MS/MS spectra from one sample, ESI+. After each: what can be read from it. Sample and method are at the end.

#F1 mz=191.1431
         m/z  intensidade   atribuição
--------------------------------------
    133.1013          100 C10H13+ loss of C3H6O
     87.0446           51
    191.1430           39 C13H19O+ precursor
    130.0863           27
    135.0806           25 C9H11O+ loss of C4H8
    109.1015           24 C8H13+ loss of C5H6O
    173.1325           24 C13H17+ loss of H2O
    137.0961           19 C9H13O+ loss of C4H6
    109.0650           19 C7H9O+ loss of C6H10
    107.0860           17 C8H11+ loss of C5H8O
Annotation: The ion is C13H19O+. Estimated probability 1.00. RT = 3.3 min.
Ranked candidates for C13H18O [M+H]+: 4-(2,6,6-trimethylcyclohex-2-en-1-ylidene)but-3-en-2-one, CC(=O)C=C=C1C(C)=CCCC1(C)C: 0.15; 4-(2,4,4-trimethylcyclohexa-1,5-dien-1-yl)but-3-en-2-one, CC(=O)C=CC1=C(C)CC(C)(C)C=C1: 0.04; not listed: 0.81

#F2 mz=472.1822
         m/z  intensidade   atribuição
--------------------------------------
    127.0392          100    C6H7O3+
     85.0290           72    C4H5O2+
    105.0187           64    C3H5O4+
     97.0289           60    C5H5O2+
    145.0498           50    C6H9O4+
    109.0288           35    C6H5O2+
    159.0290           27    C6H7O5+
    231.0499           26   C9H11O7+
    327.0519           22
     87.0084           19    C3H3O3+
Annotation: C21H30NO11+; most likely C21H26O11 as [M+NH4]+. No structure assigned. Estimated probability 0.96. RT = 3.4 min

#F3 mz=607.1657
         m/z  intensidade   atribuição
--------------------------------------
    355.0808          100  C19H15O7+
    395.0762           56  C21H15O8+
     85.0290           54    C4H5O2+
    371.0762           49  C19H15O8+
    413.0870           38  C21H17O9+
    299.0553           36  C16H11O6+
    397.0901           33
    379.0804           31  C21H15O7+
    313.0701           29  C17H13O6+
    353.0662           29  C19H13O7+
Annotation: C28H31O15+; most likely C28H30O15 as [M+H]+. No structure assigned. Estimated probability 0.90. RT = 3.3 min

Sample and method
Source: Zea mays
MS platform: Q-Exactive
Run details: health: infected; method: Q-Exactive LC-MS/MS
Data set: 3D-Maize I
